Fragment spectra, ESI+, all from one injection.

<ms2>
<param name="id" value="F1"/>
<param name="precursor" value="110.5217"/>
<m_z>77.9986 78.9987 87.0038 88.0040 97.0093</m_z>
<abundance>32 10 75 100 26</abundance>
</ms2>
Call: No confident match or formula. Observed at 403 s.

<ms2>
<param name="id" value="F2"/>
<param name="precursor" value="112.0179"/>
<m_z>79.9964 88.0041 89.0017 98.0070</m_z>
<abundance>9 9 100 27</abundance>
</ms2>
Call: Not annotated. Observed at 459 s.

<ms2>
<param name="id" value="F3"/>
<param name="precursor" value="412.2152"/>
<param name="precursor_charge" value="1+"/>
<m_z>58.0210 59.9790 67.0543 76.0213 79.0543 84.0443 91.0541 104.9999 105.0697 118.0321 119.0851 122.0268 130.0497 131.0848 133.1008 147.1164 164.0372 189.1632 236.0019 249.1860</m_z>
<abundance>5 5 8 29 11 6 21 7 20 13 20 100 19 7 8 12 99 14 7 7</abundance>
<label>"" "" "C5H7+" "C2H6NS+" "C6H7+" "C4H6NO+" "C7H7+" "C3H5O2S+" "C8H9+" "C4H8NOS+" "C9H11+" "C3H8NO2S+" "C5H8NO3+" "C10H11+" "C10H13+" "C11H15+" "C5H10NO3S+" "C14H21+" "" ""</label>
</ms2>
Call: C21H34NO5S+; most likely C21H33NO5S as [M+H]+. No structure assigned. Observed at 409 s.
Possible structures for C21H33NO5S [M+H]+ (probability): CCCCCCCC=CC=CC=CC(CC(=O)O)SCC(NC(C)=O)C(=O)O (in silico): 0.14; CCCCCC=CC=CC=CC(CCCC(=O)O)SCC(NC(C)=O)C(=O)O (in silico): 0.03; none of these: 0.83

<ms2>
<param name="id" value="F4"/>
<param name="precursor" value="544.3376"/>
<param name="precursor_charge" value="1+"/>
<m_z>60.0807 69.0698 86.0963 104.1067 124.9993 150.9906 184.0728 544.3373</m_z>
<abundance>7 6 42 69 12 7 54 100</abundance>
<label>"C3H10N+" "C5H9+" "C5H12N+" "C5H14NO+" "" "" "" "C26H52NNaO7P+ precursor"</label>
</ms2>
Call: [M+Na]+ of LPC 18:1, C26H52NO7P. Another ion of the same compound would help confirm this. Observed at 471 s.

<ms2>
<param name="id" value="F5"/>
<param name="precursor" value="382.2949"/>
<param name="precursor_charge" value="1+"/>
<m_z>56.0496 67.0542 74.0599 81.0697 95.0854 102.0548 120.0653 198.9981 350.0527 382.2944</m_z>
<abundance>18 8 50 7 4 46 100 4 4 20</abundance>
<label>"C3H6N+" "C5H7+" "C3H8NO+" "C6H9+" "C7H11+" "C4H8NO2+" "C4H10NO3+" "" "" "C22H40NO4+ precursor"</label>
</ms2>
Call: Ion formula C22H40NO4+; adduct and structure open. Observed at 477 s.

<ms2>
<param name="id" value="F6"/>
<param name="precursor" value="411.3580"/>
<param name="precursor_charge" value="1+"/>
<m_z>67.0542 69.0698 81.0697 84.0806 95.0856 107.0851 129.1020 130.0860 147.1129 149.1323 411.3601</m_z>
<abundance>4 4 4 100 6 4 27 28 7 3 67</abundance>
<label>"C5H7+" "C5H9+" "C6H9+" "C5H10N+" "C7H11+" "C8H11+" "C6H13N2O+" "C6H12NO2+" "C6H15N2O2+" "" "C24H47N2O3+ precursor"</label>
</ms2>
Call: [M+H]+ of FA 18:1 amide of lysine, C24H46N2O3; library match, given at the level the spectrum supports. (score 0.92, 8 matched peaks). Observed at 421 s.

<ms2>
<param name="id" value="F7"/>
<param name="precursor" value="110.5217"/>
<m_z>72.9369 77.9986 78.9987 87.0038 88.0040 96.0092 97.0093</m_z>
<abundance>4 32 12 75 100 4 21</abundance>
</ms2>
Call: No confident match or formula. Observed at 396 s.

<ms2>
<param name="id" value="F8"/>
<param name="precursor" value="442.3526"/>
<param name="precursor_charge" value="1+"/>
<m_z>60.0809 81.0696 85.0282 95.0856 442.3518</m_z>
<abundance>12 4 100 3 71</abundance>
<label>"C3H10N+" "" "C4H5O2+" "" "C25H48NO5+ precursor"</label>
</ms2>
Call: Fragments are those of a acylcarnitine. Mass fits CAR 18:1;O, C25H47NO5, as [M+H]+. Observed at 418 s.

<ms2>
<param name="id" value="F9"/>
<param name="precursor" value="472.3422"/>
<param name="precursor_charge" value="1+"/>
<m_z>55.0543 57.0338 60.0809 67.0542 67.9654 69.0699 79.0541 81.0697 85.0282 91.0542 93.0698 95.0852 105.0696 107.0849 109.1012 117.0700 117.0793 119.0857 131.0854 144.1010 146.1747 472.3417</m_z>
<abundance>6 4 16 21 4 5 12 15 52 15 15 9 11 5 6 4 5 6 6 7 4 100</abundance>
<label>"C4H7+" "C3H5O+" "C3H10N+" "C5H7+" "" "C5H9+" "C6H7+" "C6H9+" "C4H5O2+" "C7H7+" "C7H9+" "C7H11+" "C8H9+" "C8H11+" "C8H13+" "C9H9+" "" "C9H11+" "C10H11+" "C7H14NO2+" "" "C29H46NO4+ precursor"</label>
</ms2>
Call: Ion formula C29H46NO4+; adduct and structure open. Likely class: Fatty Acyls. Observed at 422 s.

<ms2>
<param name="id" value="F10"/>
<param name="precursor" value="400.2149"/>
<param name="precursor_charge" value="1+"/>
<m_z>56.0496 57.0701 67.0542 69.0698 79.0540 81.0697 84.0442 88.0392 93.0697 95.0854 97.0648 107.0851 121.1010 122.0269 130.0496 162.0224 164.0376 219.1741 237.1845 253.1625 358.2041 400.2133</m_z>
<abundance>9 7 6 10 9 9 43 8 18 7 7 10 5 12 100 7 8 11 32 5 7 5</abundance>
<label>"C3H6N+" "C4H9+" "C5H7+" "C5H9+" "C6H7+" "C6H9+" "C4H6NO+" "C3H6NO2+" "C7H9+" "C7H11+" "C6H9O+" "C8H11+" "C9H13+" "C3H8NO2S+" "C5H8NO3+" "C5H8NO3S+" "C5H10NO3S+" "C15H23O+" "C15H25O2+" "C15H25OS+" "C18H32NO4S+ loss of C2H2O" "C20H34NO5S+ precursor"</label>
</ms2>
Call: C20H34NO5S+ fits the precursor and fragments; [M+H]+ of C20H33NO5S. Structure not assigned. Observed at 413 s.

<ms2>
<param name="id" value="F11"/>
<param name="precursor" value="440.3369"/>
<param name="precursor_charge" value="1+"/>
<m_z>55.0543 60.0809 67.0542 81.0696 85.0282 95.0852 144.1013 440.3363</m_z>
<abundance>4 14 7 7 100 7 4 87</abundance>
<label>"" "C3H10N+" "C5H7+" "C6H9+" "C4H5O2+" "C7H11+" "C7H14NO2+" "C25H46NO5+ precursor"</label>
</ms2>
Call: Fragments are those of a acylcarnitine. Mass fits CAR 18:2;O, C25H45NO5, as [M+H]+. Only the carbons, unsaturation and extra oxygens of the chain are known. Observed at 402 s.

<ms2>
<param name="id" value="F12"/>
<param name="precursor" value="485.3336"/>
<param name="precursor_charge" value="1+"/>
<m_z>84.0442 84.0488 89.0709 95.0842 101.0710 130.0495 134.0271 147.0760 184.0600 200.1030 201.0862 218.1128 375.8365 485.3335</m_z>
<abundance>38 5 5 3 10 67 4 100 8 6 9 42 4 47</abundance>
<label>"C4H6NO+" "" "C3H9N2O+" "" "C4H9N2O+" "C5H8NO3+" "" "C5H11N2O3+" "C8H10NO4+" "C8H14N3O3+" "C8H13N2O4+" "C8H16N3O4+" "" "C24H45N4O6+ precursor"</label>
</ms2>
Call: C24H45N4O6+; most likely C24H44N4O6 as [M+H]+. No structure assigned. Observed at 420 s.
Possible structures for C24H44N4O6 [M+H]+ (probability): CCCCCCCCCCCCCC(=O)NCC(=O)NC(C)C(=O)NC(CCC(N)=O)C(=O)O: 0.49; none of these: 0.51

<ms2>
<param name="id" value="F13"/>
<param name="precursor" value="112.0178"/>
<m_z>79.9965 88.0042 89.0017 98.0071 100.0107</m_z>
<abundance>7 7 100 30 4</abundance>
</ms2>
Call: Unassigned. Observed at 432 s.

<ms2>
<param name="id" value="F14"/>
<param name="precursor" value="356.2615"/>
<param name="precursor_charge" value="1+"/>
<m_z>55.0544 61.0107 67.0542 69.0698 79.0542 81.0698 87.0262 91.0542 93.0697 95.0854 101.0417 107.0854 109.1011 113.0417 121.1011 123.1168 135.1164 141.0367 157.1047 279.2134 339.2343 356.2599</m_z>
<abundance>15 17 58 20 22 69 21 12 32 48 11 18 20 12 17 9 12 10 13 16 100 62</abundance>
<label>"C4H7+" "C2H5S+" "C5H7+" "C5H9+" "C6H7+" "C6H9+" "C4H7S+" "C7H7+" "C7H9+" "C7H11+" "C5H9S+" "C8H11+" "C8H13+" "C6H9S+" "C9H13+" "C9H15+" "C10H15+" "C7H9OS+" "C9H17S+" "C18H31S+ loss of C2H7NO2" "C20H35O2S+ loss of NH3" "C20H38NO2S+ precursor"</label>
</ms2>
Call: Formula only (level 4): ion C20H38NO2S+; adduct uncertain. Observed at 403 s.

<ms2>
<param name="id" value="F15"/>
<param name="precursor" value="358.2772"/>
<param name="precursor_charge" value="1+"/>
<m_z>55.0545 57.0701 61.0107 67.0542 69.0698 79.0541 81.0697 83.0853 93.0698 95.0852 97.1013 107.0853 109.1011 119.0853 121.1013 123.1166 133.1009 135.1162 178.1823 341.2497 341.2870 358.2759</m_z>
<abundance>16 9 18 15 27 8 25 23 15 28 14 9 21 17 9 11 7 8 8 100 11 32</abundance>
<label>"C4H7+" "C4H9+" "C2H5S+" "C5H7+" "C5H9+" "C6H7+" "C6H9+" "C6H11+" "C7H9+" "C7H11+" "C7H13+" "C8H11+" "C8H13+" "C9H11+" "C9H13+" "C9H15+" "C10H13+" "C10H15+" "" "C20H37O2S+ loss of NH3" "" "C20H40NO2S+ precursor"</label>
</ms2>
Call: Formula C20H39NO2S ([M+H]+), rings plus double bonds: 2. No structure assigned. Observed at 419 s.

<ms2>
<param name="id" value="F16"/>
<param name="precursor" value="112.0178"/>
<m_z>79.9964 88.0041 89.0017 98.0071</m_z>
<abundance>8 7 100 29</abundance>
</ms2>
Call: Not annotated. Observed at 450 s.

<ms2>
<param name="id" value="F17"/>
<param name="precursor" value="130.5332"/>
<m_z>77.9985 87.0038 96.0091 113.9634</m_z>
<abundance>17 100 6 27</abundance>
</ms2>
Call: No confident match or formula. Observed at 399 s.

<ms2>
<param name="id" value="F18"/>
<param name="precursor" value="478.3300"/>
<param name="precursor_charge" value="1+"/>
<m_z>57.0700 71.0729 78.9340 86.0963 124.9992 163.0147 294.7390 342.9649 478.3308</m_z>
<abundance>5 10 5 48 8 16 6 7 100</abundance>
<label>"C4H9+" "" "" "C5H12N+" "C2H6O4P+" "C5H8O4P+" "" "" "C24H49NO6P+ precursor"</label>
</ms2>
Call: Ion formula C24H49NO6P+; adduct and structure open. Likely class: Glycerophospholipids. Observed at 455 s.

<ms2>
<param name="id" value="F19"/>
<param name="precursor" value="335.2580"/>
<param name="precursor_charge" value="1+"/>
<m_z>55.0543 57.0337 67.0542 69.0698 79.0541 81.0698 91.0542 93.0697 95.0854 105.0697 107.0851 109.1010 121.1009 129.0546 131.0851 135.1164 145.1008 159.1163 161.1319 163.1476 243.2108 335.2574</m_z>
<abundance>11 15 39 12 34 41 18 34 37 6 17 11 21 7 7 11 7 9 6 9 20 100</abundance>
<label>"C4H7+" "C3H5O+" "C5H7+" "C5H9+" "C6H7+" "C6H9+" "C7H7+" "C7H9+" "C7H11+" "C8H9+" "C8H11+" "C8H13+" "C9H13+" "C6H9O3+" "C10H11+" "C10H15+" "C11H13+" "C12H15+" "C12H17+" "C12H19+" "C18H27+ loss of C3H8O3" "C21H35O3+ precursor"</label>
</ms2>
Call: Ion formula C21H35O3+; adduct and structure open. Observed at 479 s.

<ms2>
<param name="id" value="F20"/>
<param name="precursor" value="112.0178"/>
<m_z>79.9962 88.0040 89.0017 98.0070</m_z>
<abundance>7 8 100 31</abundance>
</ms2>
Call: Unassigned. Observed at 439 s.

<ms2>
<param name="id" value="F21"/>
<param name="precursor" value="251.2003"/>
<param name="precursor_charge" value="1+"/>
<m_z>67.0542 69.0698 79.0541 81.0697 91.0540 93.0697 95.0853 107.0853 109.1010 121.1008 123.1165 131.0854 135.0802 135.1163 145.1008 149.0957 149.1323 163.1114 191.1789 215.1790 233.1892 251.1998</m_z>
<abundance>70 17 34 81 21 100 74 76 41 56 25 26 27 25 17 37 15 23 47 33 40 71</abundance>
<label>"C5H7+" "C5H9+" "C6H7+" "C6H9+" "C7H7+" "C7H9+" "C7H11+" "C8H11+" "C8H13+" "C9H13+" "C9H15+" "C10H11+" "C9H11O+" "C10H15+" "" "C10H13O+" "C11H17+" "C11H15O+ loss of C5H12O" "C14H23+ loss of C2H4O2" "C16H23+ loss of 2 H2O" "C16H25O+ loss of H2O" "C16H27O2+ precursor"</label>
</ms2>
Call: C16H27O2+; most likely C16H26O2 as [M+H]+. No structure assigned. Observed at 474 s.

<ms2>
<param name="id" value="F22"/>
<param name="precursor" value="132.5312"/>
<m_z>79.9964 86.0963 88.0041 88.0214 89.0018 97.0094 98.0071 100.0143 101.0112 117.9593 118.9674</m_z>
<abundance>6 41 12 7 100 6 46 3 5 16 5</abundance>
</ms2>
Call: Unknown. Observed at 462 s.

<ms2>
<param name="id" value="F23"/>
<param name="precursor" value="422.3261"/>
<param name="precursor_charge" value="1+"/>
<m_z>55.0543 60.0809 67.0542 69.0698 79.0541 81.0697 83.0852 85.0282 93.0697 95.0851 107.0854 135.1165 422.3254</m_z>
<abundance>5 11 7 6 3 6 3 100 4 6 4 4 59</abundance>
<label>"C4H7+" "C3H10N+" "C5H7+" "C5H9+" "" "C6H9+" "" "C4H5O2+" "C7H9+" "C7H11+" "C8H11+" "" "C25H44NO4+ precursor"</label>
</ms2>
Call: Ion formula C25H44NO4+; adduct and structure open. Observed at 418 s.

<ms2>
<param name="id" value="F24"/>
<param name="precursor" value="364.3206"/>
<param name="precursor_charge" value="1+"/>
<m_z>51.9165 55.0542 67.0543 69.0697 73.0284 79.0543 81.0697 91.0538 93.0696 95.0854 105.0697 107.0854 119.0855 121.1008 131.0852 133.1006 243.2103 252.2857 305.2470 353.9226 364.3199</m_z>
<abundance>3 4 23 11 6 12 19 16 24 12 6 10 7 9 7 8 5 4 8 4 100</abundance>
<label>"" "C4H7+" "C5H7+" "C5H9+" "C3H5O2+" "C6H7+" "C6H9+" "C7H7+" "C7H9+" "C7H11+" "C8H9+" "C8H11+" "C9H11+" "C9H13+" "C10H11+" "C10H13+" "" "" "C20H33O2+ loss of C3H9N" "" "C23H42NO2+ precursor"</label>
</ms2>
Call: C23H42NO2+; most likely C23H42NO2 as [M]+. No structure assigned. Observed at 421 s.

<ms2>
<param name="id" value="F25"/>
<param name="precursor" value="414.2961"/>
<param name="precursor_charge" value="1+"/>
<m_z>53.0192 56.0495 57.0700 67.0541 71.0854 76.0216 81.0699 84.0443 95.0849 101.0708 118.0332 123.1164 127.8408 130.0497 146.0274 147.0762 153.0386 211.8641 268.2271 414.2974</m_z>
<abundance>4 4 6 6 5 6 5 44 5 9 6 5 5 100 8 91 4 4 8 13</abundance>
<label>"" "C3H6N+" "C4H9+" "C5H7+" "C5H11+" "" "C6H9+" "C4H6NO+" "C7H11+" "C4H9N2O+" "" "C9H15+" "" "C5H8NO3+" "" "C5H11N2O3+" "" "" "C16H30NO2+" "C21H40N3O5+ precursor"</label>
</ms2>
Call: C21H40N3O5+; most likely C21H39N3O5 as [M+H]+. No structure assigned. Likely class: Carboxylic acids and derivatives. Observed at 425 s.
Possible structures for C21H39N3O5 [M+H]+ (probability): CCCCCCCCCCCCCC(=O)NC(CCC(N)=O)C(=O)NCC(=O)O (in silico): 0.09; CCCCCCCCCCCCCC(=O)NCC(=O)NC(CCC(N)=O)C(=O)O (in silico): 0.08; none of these: 0.83

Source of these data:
Species: Mus musculus
Acquired on: Q Exactive
Study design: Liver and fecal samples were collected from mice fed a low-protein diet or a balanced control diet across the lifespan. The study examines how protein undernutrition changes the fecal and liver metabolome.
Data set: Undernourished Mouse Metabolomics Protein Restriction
